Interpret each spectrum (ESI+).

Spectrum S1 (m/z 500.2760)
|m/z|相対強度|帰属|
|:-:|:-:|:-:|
|457.2353|1000|C21H39NaO7P+ (loss of C2H5N)|
|337.2736|458|C21H37O3+ (loss of C2H7NNaO4P)|
|195.0018|256|C3H9NaO6P+|
|458.2366|156||
|459.2423|131||
|473.2028|123||
|377.2717|116||
|319.2050|113||
|120.9685|105|C2H2O4P+|
|176.9977|97||
Assignment: Likely formula C23H44NO7P ([M+Na]+, ion C23H44NNaO7P+). Class: Glycerophospholipids. Retention time: 349 s.

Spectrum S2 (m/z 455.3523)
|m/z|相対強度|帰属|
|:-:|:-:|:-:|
|215.1808|1000|C16H23+|
|201.1645|761|C15H21+|
|203.1798|749|C15H23+|
|135.1178|664|C10H15+|
|147.1150|625||
|437.3416|598|C30H45O2+ (loss of H2O)|
|133.1016|596|C10H13+|
|163.1480|578|C12H19+|
|173.1351|570||
|175.1510|537||
Assignment: The ion is C30H47O3+. Retention time: 352 s.

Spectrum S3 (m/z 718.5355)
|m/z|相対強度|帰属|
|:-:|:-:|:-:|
|577.5152|1000|C37H69O4+ (loss of C2H8NO4P)|
|578.5144|584|C36H68NO4+ (loss of C3H9O4P)|
|184.0718|202|C5H15NO4P+|
|109.0998|163|C8H13+|
|137.0992|163||
|121.0967|156||
|186.0514|137|C4H13NO5P+|
|579.5244|135||
|716.5297|133||
|437.3564|116||
Assignment: The ion is C39H77NO8P+. Class: Glycerophospholipids. Retention time: 455 s.

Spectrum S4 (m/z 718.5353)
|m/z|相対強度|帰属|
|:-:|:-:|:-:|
|577.5173|1000|C37H69O4+ (loss of C2H8NO4P)|
|578.5229|556|C33H73NO4P+ (loss of C6H4O4)|
|575.4988|404|C37H67O4+ (loss of C2H10NO4P)|
|265.2520|340|C18H33O+|
|658.4222|258||
|313.2718|194|C19H37O3+|
|154.0904|140||
|282.2835|131||
|121.0993|121||
|184.0730|120|C5H15NO4P+|
Assignment: The ion is C39H77NO8P+. Class: Glycerophospholipids. Retention time: 467 s.

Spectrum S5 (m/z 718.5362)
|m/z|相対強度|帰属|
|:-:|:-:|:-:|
|577.5129|1000||
|578.5207|402||
|575.5033|289|C37H67O4+ (loss of C2H10NO4P)|
|265.2523|170|C18H33O+|
|660.4340|119||
|239.2330|105||
|339.2886|103|C21H39O3+|
|184.0731|101|C5H15NO4P+|
|576.4989|99|C36H66NO4+ (loss of C3H11O4P)|
|109.1023|94|C8H13+|
Assignment: The ion is C39H77NO8P+. Class: Glycerophospholipids. Retention time: 468 s.

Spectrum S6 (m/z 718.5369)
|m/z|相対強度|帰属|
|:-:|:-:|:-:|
|577.5178|1000|C37H69O4+ (loss of C2H8NO4P)|
|578.5172|407||
|575.4988|302||
|576.5037|241||
|177.1633|174|C13H21+|
|219.2125|137||
|265.2559|130||
|716.4500|120||
|606.3338|97||
|149.1333|96|C11H17+|
Assignment: Lipid: PE 34:1 (C39H76NO8P, [M+H]+). Retention time: 470 s.

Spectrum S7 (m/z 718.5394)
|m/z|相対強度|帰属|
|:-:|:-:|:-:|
|577.5167|1000|C37H69O4+ (loss of C2H8NO4P)|
|575.5095|375||
|184.0766|173|C12H10NO+|
|578.5194|142||
|716.4667|120||
|576.5037|95||
|658.4084|88||
|239.2336|82||
|151.1495|76||
|265.2450|68||
Assignment: The ion is C39H77NO8P+. Class: Glycerophospholipids. Retention time: 471 s.

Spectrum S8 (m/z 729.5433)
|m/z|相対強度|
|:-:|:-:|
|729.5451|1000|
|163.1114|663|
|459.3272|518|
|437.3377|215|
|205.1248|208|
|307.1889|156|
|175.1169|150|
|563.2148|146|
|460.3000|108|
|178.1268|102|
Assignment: Unassigned. Retention time: 586 s.

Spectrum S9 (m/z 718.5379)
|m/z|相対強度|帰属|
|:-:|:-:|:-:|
|577.5209|1000|C37H69O4+ (loss of C2H8NO4P)|
|459.3225|375|C25H48O5P+|
|715.5587|325||
|578.5206|311||
|716.5707|293||
|460.3238|156||
|339.2916|102||
|265.2516|90|C18H33O+|
|283.2911|89||
|135.1152|89|C10H15+|
Assignment: Lipid: PE 34:1 (C39H76NO8P, [M+H]+). Retention time: 733 s.

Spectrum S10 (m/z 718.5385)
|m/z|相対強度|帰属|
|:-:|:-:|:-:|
|577.5192|1000|C37H69O4+ (loss of C2H8NO4P)|
|578.5286|318|C33H73NO4P+ (loss of C6H4O4)|
|715.5735|239||
|265.2548|105||
|149.1341|99||
|158.9642|96||
|459.3231|89|C25H48O5P+|
|662.0105|85||
|109.1270|82||
|716.5847|82||
Assignment: Level 3: PE 34:1 | C39H76NO8P | [M+H]+. Retention time: 737 s.

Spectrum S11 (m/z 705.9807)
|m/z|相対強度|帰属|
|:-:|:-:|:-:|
|602.0278|1000||
|705.9814|765|C18H21BrF3KN5O14+ (precursor)|
|644.0012|341||
|622.0196|265|C17H20BrF3N5O12+ (loss of CHKO2)|
|685.9793|126|C18H20BrF2KN5O14+ (loss of HF)|
|457.9447|121||
|393.1396|111||
|645.9312|109|C15H13BrF3KN5O13+ (loss of C3H8O)|
|658.0034|102||
|438.8371|96||
Assignment: Level 4: C18H21BrF3N5O14 | [M+K]+. Retention time: 830 s.

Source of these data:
Organism or sample type: Trachymyrmex septentrionalis fungus garden
Acquired on: maXis
Study design: Fungus gardens of the ant Trachymyrmex septentrionalis were extracted and profiled by LC-MS/MS for metabolomics. Samples are numbered fungus garden extracts with no explicit treatment groups, alongside methanol blanks and standard mixes.
Run details: material: fungus garden; extract: DCM:MeOH 2:1; method: C18 UHPLC, maXis Q-TOF ESI
Data set: 20180213 NSF FGA metadata MassIVE
